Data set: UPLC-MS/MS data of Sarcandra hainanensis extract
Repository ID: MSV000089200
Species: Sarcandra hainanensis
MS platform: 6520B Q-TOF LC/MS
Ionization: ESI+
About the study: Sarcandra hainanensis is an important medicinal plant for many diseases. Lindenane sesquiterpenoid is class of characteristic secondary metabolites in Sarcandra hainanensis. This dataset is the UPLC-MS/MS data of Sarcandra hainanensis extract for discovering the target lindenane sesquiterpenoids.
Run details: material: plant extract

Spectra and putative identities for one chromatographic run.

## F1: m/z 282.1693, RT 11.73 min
• '81.070','32'
• '95.084','45' C7H11+
• '99.045','114' C5H7O2+
• '107.084','50' C8H11+
• '119.084','46' C9H11+
• '121.099','40'
• '133.099','34'
• '145.100','46'
• '147.115','42' C11H15+
• '157.101','32'
• '159.114','36'
• '163.071','53'
• '163.108','42'
• '173.122','45'
• '187.072','38'
• '187.107','33'
• '189.090','128' C12H13O2+ loss of C3H11NO2
• '189.122','66'
• '201.127','75' C14H17O+ loss of CH7NO3
• '203.109','53'
• '219.135','126' C14H19O2+ loss of CH5NO2
• '229.120','1000' C15H17O2+ loss of 2 H2O + NH3
• '230.125','161'
• '231.136','65'
• '247.132','659' C15H19O3+ loss of H2O + NH3
• '248.136','111'
• '249.145','31'
• '265.144','49' C15H21O4+ loss of NH3
Call: Likely formula C15H20O4 ([M+NH4]+, ion C15H24NO4+).

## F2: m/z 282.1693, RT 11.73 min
• '55.055','100' C4H7+
• '81.070','106' C6H9+
• '85.065','83' C5H9O+
• '93.070','124' C7H9+
• '95.085','128' C7H11+
• '99.043','158' C5H7O2+
• '105.069','209' C8H9+
• '117.069','87' C9H9+
• '119.083','206'
• '121.100','133'
• '123.043','88' C7H7O2+
• '123.076','80'
• '131.084','171'
• '133.099','107'
• '143.085','83' C11H11+
• '145.099','134'
• '157.099','118' C12H13+
• '158.106','80'
• '159.079','93'
• '159.112','133'
• '163.074','99' C10H11O2+
• '173.131','169' C13H17+
• '183.114','97' C14H15+ loss of CH9NO4
• '187.072','102'
• '189.094','199'
• '201.126','226' C14H17O+ loss of CH7NO3
• '229.120','1000' C15H17O2+ loss of 2 H2O + NH3
• '230.125','173'
Call: Likely formula C15H20O4 ([M+NH4]+, ion C15H24NO4+). Likely class: Prenol lipids.

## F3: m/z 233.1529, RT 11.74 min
• '69.034','1000' C4H5O+
• '69.069','292' C5H9+
• '81.071','438' C6H9+
• '91.054','219' C7H7+
• '93.069','255' C7H9+
• '105.070','417' C8H9+
• '107.085','267' C8H11+
• '109.065','476' C7H9O+
• '109.097','214'
• '119.085','497' C9H11+
• '121.062','195'
• '121.100','193'
• '123.081','182' C8H11O+
• '131.084','374'
• '133.100','320'
• '135.079','218' C9H11O+ loss of C6H10O
• '137.094','309' C9H13O+ loss of C6H8O
• '145.100','474'
• '147.117','254' C11H15+ loss of C4H6O2
• '157.100','190' C12H13+ loss of C3H8O2
• '163.109','197'
• '173.092','193'
• '173.127','333'
• '175.111','305' C12H15O+ loss of C3H6O
• '187.144','184'
• '189.126','314' C13H17O+ loss of C2H4O
• '191.141','479' C13H19O+ loss of C2H2O
• '233.153','236' C15H21O2+ (precursor)
Call: Ion formula C15H21O2+; adduct and structure open.

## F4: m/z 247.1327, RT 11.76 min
• '81.069','241' C6H9+
• '93.070','230' C7H9+
• '95.083','289'
• '105.068','481'
• '107.083','504' C8H11+
• '119.085','406' C9H11+
• '121.062','215'
• '121.100','234'
• '123.116','362' C9H15+
• '131.085','365'
• '133.101','331'
• '135.076','284'
• '143.082','255'
• '145.100','433'
• '147.088','222'
• '157.097','334'
• '159.079','303' C11H11O+ loss of C4H8O2
• '159.112','267'
• '161.094','331'
• '168.090','212'
• '173.122','419'
• '175.075','208' C11H11O2+ loss of C4H8O
• '175.147','238' C13H19+ loss of C2O3
• '183.114','299'
• '187.109','260' C13H15O+ loss of C2H4O2
• '189.092','550'
• '201.125','335' C14H17O+ loss of CH2O2
• '229.121','1000' C15H17O2+ loss of H2O
Call: Ion formula C15H19O3+; adduct and structure open.

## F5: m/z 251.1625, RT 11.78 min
• '71.049','732' C4H7O+
• '81.070','544' C6H9+
• '93.069','417' C7H9+
• '95.085','556' C7H11+
• '99.042','603'
• '105.069','865' C8H9+
• '107.085','1000' C8H11+
• '109.062','412'
• '109.099','943' C8H13+
• '119.084','949' C9H11+
• '121.062','410'
• '121.101','675'
• '123.082','397'
• '125.059','561' C7H9O2+
• '131.084','441'
• '133.099','592'
• '135.078','598'
• '145.099','548'
• '147.115','879' C11H15+
• '149.093','368'
• '157.099','527' C12H13+ loss of C3H10O3
• '159.115','570' C12H15+ loss of C3H8O3
• '173.131','529' C13H17+ loss of C2H6O3
• '175.109','616'
• '191.104','408' C12H15O2+ loss of C3H8O
• '191.132','346'
• '193.118','792'
• '233.153','372' C15H21O2+ loss of H2O
Call: Likely formula C15H22O3 ([M+H]+, ion C15H23O3+).

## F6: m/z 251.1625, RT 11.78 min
• '55.054','415' C4H7+
• '57.035','175' C3H5O+
• '67.054','345' C5H7+
• '69.070','581' C5H9+
• '71.049','469' C4H7O+
• '79.057','319'
• '81.069','686' C6H9+
• '91.054','520' C7H7+
• '93.069','549' C7H9+
• '95.086','393' C7H11+
• '97.063','230' C6H9O+
• '105.070','1000' C8H9+
• '107.085','633' C8H11+
• '109.066','195'
• '109.099','239' C8H13+
• '117.070','351' C9H9+
• '119.084','649' C9H11+
• '121.061','169'
• '121.099','205'
• '123.079','168' C8H11O+
• '131.083','561'
• '133.064','183' C9H9O+
• '133.098','280'
• '135.078','253' C9H11O+
• '142.076','229'
• '145.100','440'
• '147.114','412'
• '157.098','221'
Call: Likely formula C15H22O3 ([M+H]+, ion C15H23O3+).

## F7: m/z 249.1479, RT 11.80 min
• '55.019','212'
• '55.055','368' C4H7+
• '67.054','474' C5H7+
• '69.070','239' C5H9+
• '77.038','253' C6H5+
• '79.054','427' C6H7+
• '81.070','507' C6H9+
• '91.055','945' C7H7+
• '93.070','419' C7H9+
• '95.084','529' C7H11+
• '105.070','862' C8H9+
• '107.085','455' C8H11+
• '109.065','245' C7H9O+
• '115.054','247' C9H7+
• '117.069','405' C9H9+
• '119.084','1000' C9H11+
• '121.062','316'
• '121.096','402'
• '128.060','307'
• '129.072','304'
• '131.085','268'
• '133.100','396'
• '135.077','312'
• '142.074','299'
• '143.083','333'
• '145.098','400'
• '147.110','336'
• '159.111','213'
Call: Likely formula C15H20O3 ([M+H]+, ion C15H21O3+). Likely class: Prenol lipids.

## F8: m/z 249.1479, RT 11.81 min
• '53.041','194'
• '55.055','326' C4H7+
• '67.054','367' C5H7+
• '69.032','154' C4H5O+
• '77.038','495' C6H5+
• '79.056','630'
• '81.070','309' C6H9+
• '91.053','1000' C7H7+
• '92.057','150'
• '93.070','529' C7H9+
• '105.069','966' C8H9+
• '115.053','314' C9H7+
• '116.059','228'
• '117.066','348'
• '119.084','384' C9H11+
• '127.051','172'
• '128.061','491'
• '129.070','401'
• '130.074','287'
• '131.085','382'
• '141.070','229'
• '142.073','227'
• '143.084','172' C11H11+
• '145.095','171'
• '147.082','165'
• '154.076','146'
• '155.083','186'
• '157.095','140'
Call: Likely formula C15H20O3 ([M+H]+, ion C15H21O3+). Likely class: Prenol lipids.

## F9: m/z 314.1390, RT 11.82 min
• '93.070','33' C7H9+
• '117.033','46' C8H5O+
• '121.064','394' C8H9O+
• '145.027','370' C9H5O2+
• '146.030','30'
• '177.054','1000' C10H9O3+ feruloyl acylium
• '178.058','103'
• '314.138','47' C18H20NO4+ (precursor)
Call: Neutral formula C18H19NO4 ([M+H]+); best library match feruloyltyramine, SMILES COc1cc(C=CC(=O)NCCc2ccc(O)cc2)ccc1O. Belongs to Phenols.

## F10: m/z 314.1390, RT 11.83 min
• '77.039','115' C6H5+ phenyl
• '89.038','79' C7H5+
• '91.054','111' C7H7+ benzyl/tropylium
• '93.069','212' C7H9+
• '103.054','148' C8H7+
• '117.033','383' C8H5O+
• '121.064','976' C8H9O+
• '122.067','75'
• '145.028','1000' C9H5O2+
• '146.031','87'
• '149.059','119' C9H9O2+
• '177.054','493' C10H9O3+ feruloyl acylium
• '178.055','50'
Call: Level 2: feruloyltyramine | C18H19NO4 | [M+H]+ | COc1cc(C=CC(=O)NCCc2ccc(O)cc2)ccc1O. Belongs to Phenols.

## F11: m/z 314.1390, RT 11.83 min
• '77.039','510' C6H5+ phenyl
• '78.044','47'
• '89.038','435' C7H5+
• '90.042','41'
• '91.054','430' C7H7+ benzyl/tropylium
• '92.058','32'
• '93.070','460' C7H9+
• '103.053','460' C8H7+
• '104.058','57'
• '117.032','1000' C8H5O+
• '118.036','76'
• '121.064','801' C8H9O+
• '122.067','80'
• '134.035','87'
• '145.027','676' C9H5O2+
• '146.031','74'
• '149.058','195' C9H9O2+
• '177.055','100' C10H9O3+ feruloyl acylium
Call: Putatively feruloyltyramine (C18H19NO4, [M+H]+): COc1cc(C=CC(=O)NCCc2ccc(O)cc2)ccc1O. (Benzenoids / Phenols)

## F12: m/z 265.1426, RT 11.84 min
• '99.044','227' C5H7O2+
• '105.069','142' C8H9+
• '107.086','160' C8H11+
• '119.085','195' C9H11+
• '121.099','238'
• '131.084','173'
• '133.099','146'
• '143.083','142'
• '145.066','150'
• '145.099','284'
• '157.100','146' C12H13+
• '159.115','261' C12H15+
• '161.096','182' C11H13O+
• '163.074','172' C10H11O2+
• '173.057','283'
• '173.087','151'
• '173.132','273' C13H17+ loss of C2H4O4
• '183.116','174' C14H15+ loss of CH6O4
• '187.091','151'
• '189.092','1000' C12H13O2+ loss of C3H8O2
• '190.086','143'
• '201.128','300' C14H17O+ loss of CH2O2 + H2O
• '205.113','152'
• '219.134','173'
• '229.119','972' C15H17O2+ loss of 2 H2O
• '230.123','180'
• '231.135','137'
• '247.130','336' C15H19O3+ loss of H2O
Call: Ion formula C15H21O4+; adduct and structure open.

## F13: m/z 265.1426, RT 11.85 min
• '55.055','327' C4H7+
• '67.055','235' C5H7+
• '77.039','259' C6H5+
• '79.055','333' C6H7+
• '81.070','145' C6H9+
• '91.054','949' C7H7+
• '92.059','127'
• '93.069','282' C7H9+
• '103.053','144' C8H7+
• '105.069','1000' C8H9+
• '107.083','142'
• '115.054','487' C9H7+
• '116.058','272'
• '117.070','483' C9H9+
• '119.086','302' C9H11+
• '127.052','217' C10H7+
• '128.060','589'
• '129.067','483'
• '130.076','167'
• '131.084','397'
• '133.093','195'
• '141.067','243'
• '142.075','265'
• '143.082','320'
• '144.089','146'
• '145.064','180' C10H9O+
• '145.096','174'
• '171.085','126'
Call: Likely formula C15H20O4 ([M+H]+, ion C15H21O4+). Likely class: Prenol lipids.
Chance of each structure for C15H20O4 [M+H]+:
  C=C1C(=O)OCC1CC=C(C)CC1CC(C)C(=O)O1 28%
  not listed 72%

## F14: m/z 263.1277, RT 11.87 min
• '67.055','213' C5H7+
• '77.039','299' C6H5+
• '79.053','259' C6H7+
• '91.054','1000' C7H7+
• '103.053','154' C8H7+
• '105.069','497' C8H9+
• '115.053','691' C9H7+
• '116.061','141'
• '117.070','233' C9H9+
• '119.084','143' C9H11+
• '127.053','290' C10H7+
• '128.061','959'
• '129.068','403'
• '130.074','135'
• '131.083','230'
• '141.068','967' C11H9+
• '142.076','416'
• '143.083','250'
• '145.063','287' C10H9O+
• '145.096','199'
• '153.069','227' C12H9+
• '155.083','225' C12H11+
• '156.091','362'
• '157.094','138'
• '165.068','177' C13H9+ loss of C2H10O4
• '169.063','421' C12H9O+ loss of C3H10O3
• '170.068','121'
• '184.087','120'
Call: Likely formula C15H18O4 ([M+H]+, ion C15H19O4+). Likely class: Prenol lipids.

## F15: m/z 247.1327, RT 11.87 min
• '67.053','327' C5H7+
• '79.055','257' C6H7+
• '81.071','455' C6H9+
• '93.069','497' C7H9+
• '105.070','743' C8H9+
• '107.084','537' C8H11+
• '117.067','410'
• '119.085','671' C9H11+
• '121.100','456'
• '123.115','503' C9H15+
• '129.068','375'
• '131.085','785'
• '133.100','403'
• '143.084','977' C11H11+
• '145.099','747'
• '147.081','256'
• '156.091','302'
• '157.099','936' C12H13+ loss of C3H6O3
• '159.107','399'
• '161.097','423' C11H13O+ loss of C4H6O2
• '173.090','315'
• '173.129','440'
• '185.126','453'
• '187.110','386' C13H15O+ loss of C2H4O2
• '189.090','1000' C12H13O2+ loss of C3H6O
• '201.125','342' C14H17O+ loss of CH2O2
• '229.115','505'
• '231.133','314'
Call: Ion formula C15H19O3+; adduct and structure open.

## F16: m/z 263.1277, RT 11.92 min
• '67.055','151' C5H7+
• '81.070','92' C6H9+
• '91.054','137' C7H7+
• '105.070','74' C8H9+
• '128.061','87'
• '129.069','104'
• '141.068','128' C11H9+
• '142.076','86'
• '143.084','188' C11H11+
• '145.064','122' C10H9O+
• '155.085','162' C12H11+
• '156.092','208'
• '157.062','74' C11H9O+
• '157.098','151'
• '161.062','91'
• '169.063','85' C12H9O+ loss of C3H10O3
• '170.071','103'
• '171.079','180' C12H11O+ loss of C3H8O3
• '171.114','210'
• '173.058','198' C11H9O2+ loss of C4H10O2
• '173.088','97'
• '184.088','344'
• '185.084','114'
• '187.077','103'
• '199.110','1000' C14H15O+ loss of CH2O2 + H2O
• '200.115','141'
• '212.084','107'
• '227.105','323' C15H15O2+ loss of 2 H2O
Call: Likely formula C15H18O4 ([M+H]+, ion C15H19O4+).

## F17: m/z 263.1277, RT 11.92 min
• '67.055','499' C5H7+
• '77.038','240' C6H5+
• '79.054','289' C6H7+
• '91.054','728' C7H7+
• '105.070','410' C8H9+
• '115.053','380' C9H7+
• '117.069','239' C9H9+
• '127.052','279' C10H7+
• '128.061','963'
• '129.068','582'
• '141.069','889' C11H9+
• '142.076','600'
• '143.084','774' C11H11+
• '145.063','645' C10H9O+
• '145.095','290'
• '153.069','345' C12H9+
• '155.084','406' C12H11+
• '156.092','1000'
• '157.064','273' C11H9O+
• '157.096','385'
• '165.070','289' C13H9+ loss of C2H10O4
• '166.076','288'
• '169.064','814' C12H9O+ loss of C3H10O3
• '170.071','517'
• '171.079','538' C12H11O+ loss of C3H8O3
• '171.111','379'
• '184.087','963'
• '199.110','433' C14H15O+ loss of CH2O2 + H2O
Call: Likely formula C15H18O4 ([M+H]+, ion C15H19O4+). Likely class: Prenol lipids.

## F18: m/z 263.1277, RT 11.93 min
• '65.040','86' C5H5+
• '67.055','171' C5H7+
• '77.039','204' C6H5+
• '79.055','213' C6H7+
• '91.054','473' C7H7+
• '105.070','234' C8H9+
• '115.054','462' C9H7+
• '116.059','104'
• '117.069','152' C9H9+
• '127.053','238' C10H7+
• '128.061','763'
• '129.068','356'
• '130.075','80'
• '141.069','1000' C11H9+
• '142.076','392'
• '143.084','133' C11H11+
• '145.064','237' C10H9O+
• '152.061','94'
• '153.068','214' C12H9+
• '154.075','86'
• '155.046','99'
• '155.083','244'
• '156.092','269'
• '165.068','187' C13H9+ loss of C2H10O4
• '169.064','438' C12H9O+ loss of C3H10O3
• '170.070','152'
• '183.079','121' C13H11O+ loss of C2H8O3
• '184.087','131'
Call: Likely formula C15H18O4 ([M+H]+, ion C15H19O4+). Likely class: Prenol lipids.

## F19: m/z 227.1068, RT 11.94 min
• '67.056','81'
• '105.069','76' C8H9+
• '115.054','53' C9H7+
• '128.061','124'
• '129.069','118'
• '141.068','151' C11H9+ loss of C4H6O2
• '142.076','61'
• '143.085','195' C11H11+ loss of C4H4O2
• '145.063','97' C10H9O+ loss of C5H6O
• '153.085','112'
• '155.083','131' C12H11+ loss of C3H4O2
• '156.092','232'
• '157.063','75' C11H9O+ loss of C4H6O
• '157.096','109'
• '165.070','60' C13H9+ loss of C2H6O2
• '166.076','69'
• '169.063','147' C12H9O+ loss of C3H6O
• '170.070','147'
• '171.079','179' C12H11O+ loss of C3H4O
• '171.114','234'
• '173.060','72' C11H9O2+ loss of C4H6
• '184.086','402'
• '185.087','66'
• '198.066','107'
• '199.110','1000' C14H15O+ loss of CO
• '200.116','160'
• '212.081','105'
• '227.105','433' C15H15O2+ (precursor)
Call: Ion formula C15H15O2+; adduct and structure open.

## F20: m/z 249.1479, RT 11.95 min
• '55.055','179' C4H7+
• '67.053','201' C5H7+
• '69.069','214' C5H9+
• '79.054','221' C6H7+
• '81.070','322' C6H9+
• '91.054','373' C7H7+
• '93.070','354' C7H9+
• '95.086','229' C7H11+
• '105.069','715' C8H9+
• '107.087','291'
• '117.070','320' C9H9+
• '119.083','648'
• '121.100','195'
• '128.060','193'
• '129.069','418'
• '131.085','504'
• '133.098','359'
• '142.077','478'
• '143.084','867' C11H11+
• '144.092','192'
• '145.099','838'
• '157.100','1000' C12H13+ loss of C3H8O3
• '158.108','295'
• '159.114','279'
• '170.107','585'
• '171.111','253'
• '185.132','715' C14H17+ loss of CH2O2 + H2O
• '186.135','186'
Call: Ion formula C15H21O3+; adduct and structure open. Likely class: Prenol lipids.
